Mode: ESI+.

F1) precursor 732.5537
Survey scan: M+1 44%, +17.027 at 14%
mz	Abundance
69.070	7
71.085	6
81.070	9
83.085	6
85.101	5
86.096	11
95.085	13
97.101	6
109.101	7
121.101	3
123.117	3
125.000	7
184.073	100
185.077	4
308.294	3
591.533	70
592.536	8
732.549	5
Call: Ion formula C40H79NO8P+; adduct and structure open. (p = 1.00). RT = 392 s Collision energy 35.
Peak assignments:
m/z 69.070 C5H9+
m/z 71.085 C5H11+
m/z 81.070 C6H9+
m/z 83.085 C6H11+
m/z 85.101 C6H13+
m/z 86.096 C5H12N+
m/z 95.085 C7H11+
m/z 97.101 C7H13+
m/z 109.101 C8H13+
m/z 125.000 C2H6O4P+
m/z 184.073 C5H15NO4P+
m/z 591.533 C38H71O4+
m/z 732.549 C40H79NO8P+ precursor

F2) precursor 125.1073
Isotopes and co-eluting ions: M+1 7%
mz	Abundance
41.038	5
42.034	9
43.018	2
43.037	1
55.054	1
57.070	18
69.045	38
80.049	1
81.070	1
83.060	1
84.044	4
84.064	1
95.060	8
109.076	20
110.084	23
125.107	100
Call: Ion formula C7H13N2+; adduct and structure open. (p = 1.00). RT = 393 s Collision energy 35.
Peak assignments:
m/z 41.038 C3H5+ (C4H8N2 lost)
m/z 42.034 C2H4N+ (C5H9N lost)
m/z 57.070 C4H9+ (C3H4N2 lost)
m/z 69.045 C3H5N2+ (C4H8 lost)
m/z 95.060 C5H7N2+ (C2H6 lost)
m/z 109.076 C6H9N2+ (CH4 lost)
m/z 125.107 C7H13N2+ precursor

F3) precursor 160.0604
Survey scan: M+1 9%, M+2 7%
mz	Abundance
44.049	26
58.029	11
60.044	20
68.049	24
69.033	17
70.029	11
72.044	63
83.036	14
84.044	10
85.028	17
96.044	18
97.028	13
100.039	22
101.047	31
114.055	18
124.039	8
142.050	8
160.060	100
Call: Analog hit: Kanosamine | NC(C(O)C=O)C(O)C(O)CO | [M+H-H2O]+ | delta -2.0157 | -H2. That gives C6H10NO4+. The scaffold is a hypothesis. RT = 393 s Collision energy 35.
Peak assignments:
m/z 44.049 C2H6N+
m/z 58.029 C2H4NO+
m/z 60.044 C2H6NO+
m/z 68.049 C4H6N+ (C2H4O4 lost)
m/z 69.033 C4H5O+ (C2H5NO3 lost)
m/z 70.029 C3H4NO+ (C3H6O3 lost)
m/z 72.044 C3H6NO+ (C3H4O3 lost)
m/z 84.044 C4H6NO+ (C2H4O3 lost)
m/z 85.028 C4H5O2+ (C2H5NO2 lost)
m/z 96.044 C5H6NO+ (CH2O2 + H2O lost)
m/z 97.028 C5H5O2+ (CH5NO2 lost)
m/z 100.039 C4H6NO2+ (C2H4O2 lost)
m/z 114.055 C5H8NO2+ (CH2O2 lost)
m/z 124.039 C6H6NO2+ (2 H2O lost)
m/z 142.050 C6H8NO3+ (H2O lost)
m/z 160.060 C6H10NO4+ precursor

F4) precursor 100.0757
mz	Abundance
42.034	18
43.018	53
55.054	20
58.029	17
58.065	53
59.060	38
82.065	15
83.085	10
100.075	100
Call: C5H10NO+; most likely C5H9NO as [M+H]+. No structure assigned. Likely class: Organooxygen compounds. (p = 0.96). RT = 394 s Collision energy 35.
Ranked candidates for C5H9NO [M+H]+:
4-methyliminobutan-2-one, CN=CCC(C)=O 11%
4-iminopentan-2-one, CC(=N)CC(C)=O 11%
other 78%
Peak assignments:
m/z 42.034 C2H4N+ (C3H6O lost)
m/z 43.018 C2H3O+ (C3H7N lost)
m/z 55.054 C4H7+ (CH3NO lost)
m/z 58.029 C2H4NO+ (C3H6 lost)
m/z 58.065 C3H8N+ (C2H2O lost)
m/z 82.065 C5H8N+ (H2O lost)
m/z 100.075 C5H10NO+ precursor

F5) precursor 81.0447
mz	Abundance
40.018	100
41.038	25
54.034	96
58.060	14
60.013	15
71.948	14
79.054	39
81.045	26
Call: Ion formula C4H5N2+; adduct and structure open. (p = 1.00). RT = 394 s Collision energy 35.
Peak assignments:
m/z 40.018 C2H2N+ (C2H3N lost)
m/z 41.038 C3H5+ (CN2 lost)
m/z 54.034 C3H4N+ (HCN lost)
m/z 81.045 C4H5N2+ precursor

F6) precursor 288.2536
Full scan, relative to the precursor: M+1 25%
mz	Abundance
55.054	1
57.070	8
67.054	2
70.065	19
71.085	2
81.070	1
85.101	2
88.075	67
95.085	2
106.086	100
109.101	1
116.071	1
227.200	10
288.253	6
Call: Lauryl diethanolamide, C16H33NO3, [M+H]+, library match (level 2). SMILES OCCN(CCO)C(=O)CCCCCCCCCCC Branching and double-bond position are not determined by this spectrum. RT = 394 s Collision energy 35.
Peak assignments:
m/z 57.070 C4H9+
m/z 67.054 C5H7+
m/z 70.065 C4H8N+
m/z 71.085 C5H11+
m/z 81.070 C6H9+
m/z 85.101 C6H13+
m/z 88.075 C4H10NO+
m/z 95.085 C7H11+
m/z 106.086 C4H12NO2+
m/z 109.101 C8H13+
m/z 227.200 C14H27O2+ (C2H7NO lost)
m/z 288.253 C16H34NO3+ precursor

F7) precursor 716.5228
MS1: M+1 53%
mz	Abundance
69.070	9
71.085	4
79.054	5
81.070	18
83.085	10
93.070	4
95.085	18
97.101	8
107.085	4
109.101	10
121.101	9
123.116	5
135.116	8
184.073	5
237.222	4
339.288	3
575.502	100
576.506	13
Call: [M+H]+ of PE 34:2, C39H74NO8P (rule-based lipid annotation). RT = 394 s Collision energy 35.
Peak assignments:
m/z 69.070 C5H9+
m/z 79.054 C6H7+
m/z 81.070 C6H9+
m/z 83.085 C6H11+
m/z 95.085 C7H11+
m/z 97.101 C7H13+
m/z 107.085 C8H11+
m/z 109.101 C8H13+
m/z 121.101 C9H13+
m/z 123.116 C9H15+
m/z 135.116 C10H15+
m/z 575.502 C37H67O4+

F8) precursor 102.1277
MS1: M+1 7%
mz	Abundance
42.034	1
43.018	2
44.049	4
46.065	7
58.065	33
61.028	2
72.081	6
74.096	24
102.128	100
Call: Ion formula C6H16N+; adduct and structure open. Likely class: Organonitrogen compounds. (p = 1.00). RT = 394 s Collision energy 35.
Peak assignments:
m/z 44.049 C2H6N+ (C4H10 lost)
m/z 46.065 C2H8N+ (C4H8 lost)
m/z 58.065 C3H8N+ (C3H8 lost)
m/z 72.081 C4H10N+ (C2H6 lost)
m/z 74.096 C4H12N+ (C2H4 lost)
m/z 102.128 C6H16N+ precursor

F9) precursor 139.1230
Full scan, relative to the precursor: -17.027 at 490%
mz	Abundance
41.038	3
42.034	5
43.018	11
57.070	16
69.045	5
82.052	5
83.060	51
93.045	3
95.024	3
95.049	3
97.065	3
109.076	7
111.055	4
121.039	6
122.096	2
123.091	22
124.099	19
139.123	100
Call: Ion formula C8H15N2+; adduct and structure open. (p = 0.99). RT = 395 s Collision energy 35.
Ranked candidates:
5-tert-butyl-2-methyl-1H-imidazole, Cc1ncc(C(C)(C)C)[nH]1 as [M+H]+ 5%
C4mim, CCCCn1cc[n+](C)c1 as [M]+ 4%
2-tert-butyl-1,4-dihydropyrazine, CC(C)(C)C1=CNC=CN1 as [M+H]+ 3%
other 88%
Peak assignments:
m/z 41.038 C3H5+ (C5H10N2 lost)
m/z 42.034 C2H4N+ (C6H11N lost)
m/z 57.070 C4H9+ (C4H6N2 lost)
m/z 69.045 C3H5N2+ (C5H10 lost)
m/z 83.060 C4H7N2+ (C4H8 lost)
m/z 109.076 C6H9N2+ (C2H6 lost)
m/z 122.096 C8H12N+ (NH3 lost)
m/z 123.091 C7H11N2+ (CH4 lost)
m/z 139.123 C8H15N2+ precursor

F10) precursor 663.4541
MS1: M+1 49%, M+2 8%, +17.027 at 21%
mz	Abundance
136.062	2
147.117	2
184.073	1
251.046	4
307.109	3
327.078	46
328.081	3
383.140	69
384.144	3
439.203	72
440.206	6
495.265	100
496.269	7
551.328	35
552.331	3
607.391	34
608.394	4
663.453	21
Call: C42H63O4P, [M+H]+: Tris(2,4-di-tert-butylphenyl)phosphate or an isomer (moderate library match). CC(C)(C)c1ccc(OP(=O)(Oc2ccc(C(C)(C)C)cc2C(C)(C)C)Oc2ccc(C(C)(C)C)cc2C(C)(C)C)c(C(C)(C)C)c1. RT = 396 s Collision energy 35.
Peak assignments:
m/z 327.078 C18H16O4P+
m/z 383.140 C22H24O4P+
m/z 439.203 C26H32O4P+
m/z 495.265 C30H40O4P+
m/z 551.328 C34H48O4P+
m/z 607.391 C38H56O4P+ (C4H8 lost)
m/z 663.453 C42H64O4P+ precursor

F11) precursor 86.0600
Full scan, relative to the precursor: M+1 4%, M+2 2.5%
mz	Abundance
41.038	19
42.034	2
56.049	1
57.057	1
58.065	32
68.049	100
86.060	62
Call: C4H8NO+; most likely C4H7NO as [M+H]+. No structure assigned. (p = 0.91). RT = 397 s Collision energy 35.
Peak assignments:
m/z 41.038 C3H5+ (CH3NO lost)
m/z 58.065 C3H8N+ (CO lost)
m/z 68.049 C4H6N+ (H2O lost)
m/z 86.060 C4H8NO+ precursor

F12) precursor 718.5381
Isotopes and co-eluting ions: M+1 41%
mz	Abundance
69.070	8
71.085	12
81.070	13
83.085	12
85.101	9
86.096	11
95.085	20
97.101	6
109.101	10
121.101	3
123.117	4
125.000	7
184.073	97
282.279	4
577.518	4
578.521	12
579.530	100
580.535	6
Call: phosphatidylcholine; PC 31:1; C39H76NO8P; [M+H]+. RT = 397 s Collision energy 35.
Peak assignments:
m/z 69.070 C5H9+
m/z 71.085 C5H11+
m/z 81.070 C6H9+
m/z 83.085 C6H11+
m/z 85.101 C6H13+
m/z 86.096 C5H12N+
m/z 95.085 C7H11+
m/z 97.101 C7H13+
m/z 109.101 C8H13+
m/z 123.117 C9H15+
m/z 125.000 C2H6O4P+
m/z 184.073 C5H15NO4P+
m/z 282.279 C18H36NO+
m/z 577.518 C37H69O4+

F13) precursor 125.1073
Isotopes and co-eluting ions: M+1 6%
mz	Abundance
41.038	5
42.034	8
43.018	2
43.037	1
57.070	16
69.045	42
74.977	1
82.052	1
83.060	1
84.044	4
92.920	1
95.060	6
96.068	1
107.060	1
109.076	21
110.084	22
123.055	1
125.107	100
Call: Ion formula C7H13N2+; adduct and structure open. (p = 1.00). RT = 398 s Collision energy 35.
Peak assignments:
m/z 41.038 C3H5+ (C4H8N2 lost)
m/z 42.034 C2H4N+ (C5H9N lost)
m/z 57.070 C4H9+ (C3H4N2 lost)
m/z 69.045 C3H5N2+ (C4H8 lost)
m/z 95.060 C5H7N2+ (C2H6 lost)
m/z 109.076 C6H9N2+ (CH4 lost)
m/z 125.107 C7H13N2+ precursor

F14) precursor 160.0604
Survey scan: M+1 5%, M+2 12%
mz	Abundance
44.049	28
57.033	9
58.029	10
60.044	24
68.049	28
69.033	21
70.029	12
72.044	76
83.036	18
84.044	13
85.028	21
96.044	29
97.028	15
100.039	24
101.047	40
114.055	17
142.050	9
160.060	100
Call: Level 3: related to the [M+H-H2O]+ ion of 2-amino-3,4,5,6-tetrahydroxyhexanal, NC(C=O)C(O)C(O)C(O)CO, with -H2 (-2.0157 Da). That gives C6H10NO4+. The link is tentative. RT = 398 s Collision energy 35.
Peak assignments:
m/z 44.049 C2H6N+
m/z 57.033 C3H5O+
m/z 58.029 C2H4NO+
m/z 60.044 C2H6NO+
m/z 68.049 C4H6N+ (C2H4O4 lost)
m/z 69.033 C4H5O+ (C2H5NO3 lost)
m/z 70.029 C3H4NO+ (C3H6O3 lost)
m/z 72.044 C3H6NO+ (C3H4O3 lost)
m/z 84.044 C4H6NO+ (C2H4O3 lost)
m/z 85.028 C4H5O2+ (C2H5NO2 lost)
m/z 96.044 C5H6NO+ (CH2O2 + H2O lost)
m/z 97.028 C5H5O2+ (CH5NO2 lost)
m/z 100.039 C4H6NO2+ (C2H4O2 lost)
m/z 114.055 C5H8NO2+ (CH2O2 lost)
m/z 142.050 C6H8NO3+ (H2O lost)
m/z 160.060 C6H10NO4+ precursor

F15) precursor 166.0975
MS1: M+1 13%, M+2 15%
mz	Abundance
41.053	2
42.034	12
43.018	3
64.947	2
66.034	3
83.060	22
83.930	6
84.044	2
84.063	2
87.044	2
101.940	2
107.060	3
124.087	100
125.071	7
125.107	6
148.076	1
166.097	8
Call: C8H12N3O+; most likely C8H11N3O as [M+H]+. No structure assigned. Likely class: Organonitrogen compounds. (p = 0.99). RT = 398 s Collision energy 35.
Peak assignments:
m/z 42.034 C2H4N+
m/z 83.060 C4H7N2+ (C4H5NO lost)
m/z 124.087 C6H10N3+ (C2H2O lost)
m/z 125.071 C6H9N2O+ (C2H3N lost)
m/z 166.097 C8H12N3O+ precursor

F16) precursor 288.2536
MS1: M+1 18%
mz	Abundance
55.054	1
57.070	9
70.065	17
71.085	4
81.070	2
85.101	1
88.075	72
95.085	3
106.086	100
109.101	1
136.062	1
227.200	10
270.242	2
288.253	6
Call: [M+H]+, C16H33NO3, CCCCCCCCCCCC(=O)N(CCO)CCO, Lauryl diethanolamide [level 2] The spectrum does not place double bonds or branches. RT = 398 s Collision energy 35.
Peak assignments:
m/z 57.070 C4H9+
m/z 70.065 C4H8N+
m/z 71.085 C5H11+
m/z 81.070 C6H9+
m/z 85.101 C6H13+
m/z 88.075 C4H10NO+
m/z 95.085 C7H11+
m/z 106.086 C4H12NO2+
m/z 109.101 C8H13+
m/z 227.200 C14H27O2+ (C2H7NO lost)
m/z 270.242 C16H32NO2+ (H2O lost)
m/z 288.253 C16H34NO3+ precursor

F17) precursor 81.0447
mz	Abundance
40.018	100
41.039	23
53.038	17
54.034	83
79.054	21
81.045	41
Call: Ion formula C4H5N2+; adduct and structure open. (p = 1.00). RT = 399 s Collision energy 35.
Peak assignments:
m/z 40.018 C2H2N+ (C2H3N lost)
m/z 41.039 C3H5+ (CN2 lost)
m/z 54.034 C3H4N+ (HCN lost)
m/z 81.045 C4H5N2+ precursor

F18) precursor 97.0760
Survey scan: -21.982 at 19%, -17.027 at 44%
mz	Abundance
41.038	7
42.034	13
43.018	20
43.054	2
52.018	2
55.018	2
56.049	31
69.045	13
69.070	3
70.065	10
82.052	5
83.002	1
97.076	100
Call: Ion formula C5H9N2+; adduct and structure open. (p = 1.00). RT = 399 s Collision energy 35.
Peak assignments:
m/z 41.038 C3H5+ (C2H4N2 lost)
m/z 42.034 C2H4N+ (C3H5N lost)
m/z 43.054 C3H7+ (C2H2N2 lost)
m/z 52.018 C3H2N+ (C2H7N lost)
m/z 56.049 C3H6N+ (C2H3N lost)
m/z 69.045 C3H5N2+ (C2H4 lost)
m/z 70.065 C4H8N+ (HCN lost)
m/z 97.076 C5H9N2+ precursor

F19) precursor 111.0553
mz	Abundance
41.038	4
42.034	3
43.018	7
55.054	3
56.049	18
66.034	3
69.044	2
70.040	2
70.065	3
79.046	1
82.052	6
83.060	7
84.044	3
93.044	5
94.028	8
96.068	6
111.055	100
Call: Ion formula C5H7N2O+; adduct and structure open. Possibly formed in the source. (p = 1.00). RT = 399 s Collision energy 35.
Peak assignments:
m/z 41.038 C3H5+ (C2H2N2O lost)
m/z 42.034 C2H4N+ (C3H3NO lost)
m/z 43.018 C2H3O+ (C3H4N2 lost)
m/z 55.054 C4H7+ (CN2O lost)
m/z 56.049 C3H6N+ (C2HNO lost)
m/z 66.034 C4H4N+ (CH3NO lost)
m/z 69.044 C3H5N2+ (C2H2O lost)
m/z 83.060 C4H7N2+ (CO lost)
m/z 84.044 C4H6NO+ (HCN lost)
m/z 93.044 C5H5N2+ (H2O lost)
m/z 94.028 C5H4NO+ (NH3 lost)
m/z 111.055 C5H7N2O+ precursor

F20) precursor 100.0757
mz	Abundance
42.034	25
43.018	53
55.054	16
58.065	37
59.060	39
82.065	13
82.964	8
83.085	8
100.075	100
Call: C5H10NO+; most likely C5H9NO as [M+H]+. No structure assigned. (p = 0.95). RT = 399 s Collision energy 35.
Ranked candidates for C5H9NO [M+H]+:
4-methyliminobutan-2-one, CN=CCC(C)=O 11%
4-iminopentan-2-one, CC(=N)CC(C)=O 11%
other 78%
Peak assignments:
m/z 42.034 C2H4N+ (C3H6O lost)
m/z 43.018 C2H3O+ (C3H7N lost)
m/z 55.054 C4H7+ (CH3NO lost)
m/z 58.065 C3H8N+ (C2H2O lost)
m/z 82.065 C5H8N+ (H2O lost)
m/z 100.075 C5H10NO+ precursor

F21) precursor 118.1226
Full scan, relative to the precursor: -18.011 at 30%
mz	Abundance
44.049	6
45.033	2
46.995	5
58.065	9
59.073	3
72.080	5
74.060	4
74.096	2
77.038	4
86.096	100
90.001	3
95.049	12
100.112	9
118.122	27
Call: Ion formula C6H16NO+; adduct and structure open. (p = 1.00). RT = 399 s Collision energy 35.
Ranked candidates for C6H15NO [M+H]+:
N,N-diethylethanamine oxide, CC[N+]([O-])(CC)CC 10%
other 90%
Peak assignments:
m/z 44.049 C2H6N+ (C4H10O lost)
m/z 58.065 C3H8N+ (C3H8O lost)
m/z 72.080 C4H10N+ (C2H6O lost)
m/z 86.096 C5H12N+ (CH4O lost)
m/z 100.112 C6H14N+ (H2O lost)
m/z 118.122 C6H16NO+ precursor

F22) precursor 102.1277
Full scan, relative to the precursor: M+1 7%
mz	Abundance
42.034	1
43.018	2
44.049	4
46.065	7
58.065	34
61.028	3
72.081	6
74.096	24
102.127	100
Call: Ion formula C6H16N+; adduct and structure open. Likely class: Organonitrogen compounds. (p = 1.00). RT = 400 s Collision energy 35.
Peak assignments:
m/z 44.049 C2H6N+ (C4H10 lost)
m/z 46.065 C2H8N+ (C4H8 lost)
m/z 58.065 C3H8N+ (C3H8 lost)
m/z 72.081 C4H10N+ (C2H6 lost)
m/z 74.096 C4H12N+ (C2H4 lost)
m/z 102.127 C6H16N+ precursor

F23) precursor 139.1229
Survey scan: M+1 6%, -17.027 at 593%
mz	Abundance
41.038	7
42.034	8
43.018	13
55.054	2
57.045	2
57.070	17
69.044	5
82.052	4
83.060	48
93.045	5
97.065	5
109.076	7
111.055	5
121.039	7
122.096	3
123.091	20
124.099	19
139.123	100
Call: Ion formula C8H15N2+; adduct and structure open. (p = 0.99). RT = 400 s Collision energy 35.
Ranked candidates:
5-tert-butyl-2-methyl-1H-imidazole, Cc1ncc(C(C)(C)C)[nH]1 as [M+H]+ 5%
C4mim, CCCCn1cc[n+](C)c1 as [M]+ 4%
2-tert-butyl-1,4-dihydropyrazine, CC(C)(C)C1=CNC=CN1 as [M+H]+ 3%
other 88%
Peak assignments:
m/z 41.038 C3H5+ (C5H10N2 lost)
m/z 42.034 C2H4N+ (C6H11N lost)
m/z 55.054 C4H7+ (C4H8N2 lost)
m/z 57.045 C2H5N2+ (C6H10 lost)
m/z 57.070 C4H9+ (C4H6N2 lost)
m/z 69.044 C3H5N2+ (C5H10 lost)
m/z 83.060 C4H7N2+ (C4H8 lost)
m/z 109.076 C6H9N2+ (C2H6 lost)
m/z 122.096 C8H12N+ (NH3 lost)
m/z 123.091 C7H11N2+ (CH4 lost)
m/z 139.123 C8H15N2+ precursor

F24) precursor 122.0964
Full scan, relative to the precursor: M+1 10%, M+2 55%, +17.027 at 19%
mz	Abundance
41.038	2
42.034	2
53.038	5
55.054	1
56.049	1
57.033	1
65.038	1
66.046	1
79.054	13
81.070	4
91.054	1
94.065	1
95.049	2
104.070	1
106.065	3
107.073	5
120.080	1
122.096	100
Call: Ion formula C8H12N+; adduct and structure open. Likely class: Pyridines and derivatives. (p = 1.00). RT = 401 s Collision energy 35.
Peak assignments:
m/z 41.038 C3H5+ (C5H7N lost)
m/z 42.034 C2H4N+ (C6H8 lost)
m/z 53.038 C4H5+ (C4H7N lost)
m/z 55.054 C4H7+ (C4H5N lost)
m/z 56.049 C3H6N+ (C5H6 lost)
m/z 65.038 C5H5+ (C3H7N lost)
m/z 79.054 C6H7+ (C2H5N lost)
m/z 81.070 C6H9+ (C2H3N lost)
m/z 91.054 C7H7+ (CH5N lost)
m/z 94.065 C6H8N+ (C2H4 lost)
m/z 106.065 C7H8N+ (CH4 lost)
m/z 107.073 C7H9N+•
m/z 122.096 C8H12N+ precursor

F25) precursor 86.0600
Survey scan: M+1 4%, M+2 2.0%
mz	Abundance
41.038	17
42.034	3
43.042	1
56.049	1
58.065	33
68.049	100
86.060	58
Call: Ion formula C4H8NO+; adduct and structure open. (p = 1.00). RT = 401 s Collision energy 35.
Peak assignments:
m/z 41.038 C3H5+ (CH3NO lost)
m/z 58.065 C3H8N+ (CO lost)
m/z 68.049 C4H6N+ (H2O lost)
m/z 86.060 C4H8NO+ precursor

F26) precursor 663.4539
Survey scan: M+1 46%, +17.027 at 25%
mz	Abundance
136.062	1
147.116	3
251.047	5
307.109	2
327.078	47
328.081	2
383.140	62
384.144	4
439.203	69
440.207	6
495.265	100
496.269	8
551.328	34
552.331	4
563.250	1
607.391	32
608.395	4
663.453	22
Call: C42H63O4P, seen as [M+H]+. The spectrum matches Tris(2,4-di-tert-butylphenyl)phosphate, CC(C)(C)c1ccc(OP(=O)(Oc2ccc(C(C)(C)C)cc2C(C)(C)C)Oc2ccc(C(C)(C)C)cc2C(C)(C)C)c(C(C)(C)C)c1 (MSI level 2). RT = 401 s Collision energy 35.
Peak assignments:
m/z 327.078 C18H16O4P+
m/z 383.140 C22H24O4P+
m/z 439.203 C26H32O4P+
m/z 495.265 C30H40O4P+
m/z 551.328 C34H48O4P+
m/z 607.391 C38H56O4P+ (C4H8 lost)
m/z 663.453 C42H64O4P+ precursor

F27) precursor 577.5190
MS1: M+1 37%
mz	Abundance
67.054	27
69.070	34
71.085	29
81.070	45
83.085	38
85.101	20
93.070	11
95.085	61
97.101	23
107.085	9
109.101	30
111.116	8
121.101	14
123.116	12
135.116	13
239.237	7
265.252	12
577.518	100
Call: Ion formula C37H69O4+; adduct and structure open. Likely class: Glycerolipids. (p = 1.00). RT = 402 s Collision energy 35.
Peak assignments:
m/z 67.054 C5H7+
m/z 69.070 C5H9+
m/z 71.085 C5H11+
m/z 81.070 C6H9+
m/z 83.085 C6H11+
m/z 85.101 C6H13+
m/z 93.070 C7H9+
m/z 95.085 C7H11+
m/z 97.101 C7H13+
m/z 107.085 C8H11+
m/z 109.101 C8H13+
m/z 111.116 C8H15+
m/z 121.101 C9H13+
m/z 123.116 C9H15+
m/z 135.116 C10H15+
m/z 239.237 C16H31O+
m/z 265.252 C18H33O+
m/z 577.518 C37H69O4+ precursor

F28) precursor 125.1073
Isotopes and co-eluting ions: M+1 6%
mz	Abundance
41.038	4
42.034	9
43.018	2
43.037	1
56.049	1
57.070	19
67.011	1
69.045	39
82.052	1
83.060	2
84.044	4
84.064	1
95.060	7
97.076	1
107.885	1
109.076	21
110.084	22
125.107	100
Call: Ion formula C7H13N2+; adduct and structure open. (p = 1.00). RT = 403 s Collision energy 35.
Peak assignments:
m/z 41.038 C3H5+ (C4H8N2 lost)
m/z 42.034 C2H4N+ (C5H9N lost)
m/z 57.070 C4H9+ (C3H4N2 lost)
m/z 69.045 C3H5N2+ (C4H8 lost)
m/z 83.060 C4H7N2+ (C3H6 lost)
m/z 95.060 C5H7N2+ (C2H6 lost)
m/z 109.076 C6H9N2+ (CH4 lost)
m/z 125.107 C7H13N2+ precursor

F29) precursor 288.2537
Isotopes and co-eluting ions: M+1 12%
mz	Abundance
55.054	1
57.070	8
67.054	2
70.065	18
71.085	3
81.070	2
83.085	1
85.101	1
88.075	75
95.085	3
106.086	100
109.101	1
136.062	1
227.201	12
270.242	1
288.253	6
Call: C16H33NO3, seen as [M+H]+. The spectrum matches Lauryl diethanolamide, CCCCCCCCCCCC(=O)N(CCO)CCO (MSI level 2). The spectrum does not place double bonds or branches. RT = 403 s Collision energy 35.
Peak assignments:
m/z 57.070 C4H9+
m/z 67.054 C5H7+
m/z 70.065 C4H8N+
m/z 71.085 C5H11+
m/z 81.070 C6H9+
m/z 83.085 C6H11+
m/z 85.101 C6H13+
m/z 88.075 C4H10NO+
m/z 95.085 C7H11+
m/z 106.086 C4H12NO2+
m/z 109.101 C8H13+
m/z 227.201 C14H27O2+ (C2H7NO lost)
m/z 270.242 C16H32NO2+ (H2O lost)
m/z 288.253 C16H34NO3+ precursor

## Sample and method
Source: Homo sapiens
Mass spectrometer: Thermo Orbitrap Fusion Lumos Tribrid
Method: HILIC positive mode
Health: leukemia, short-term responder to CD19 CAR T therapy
Material: CAR-T cells
Treatment: rapamycin (mTOR inhibitor)
This injection: outcome: Short term responders
Project: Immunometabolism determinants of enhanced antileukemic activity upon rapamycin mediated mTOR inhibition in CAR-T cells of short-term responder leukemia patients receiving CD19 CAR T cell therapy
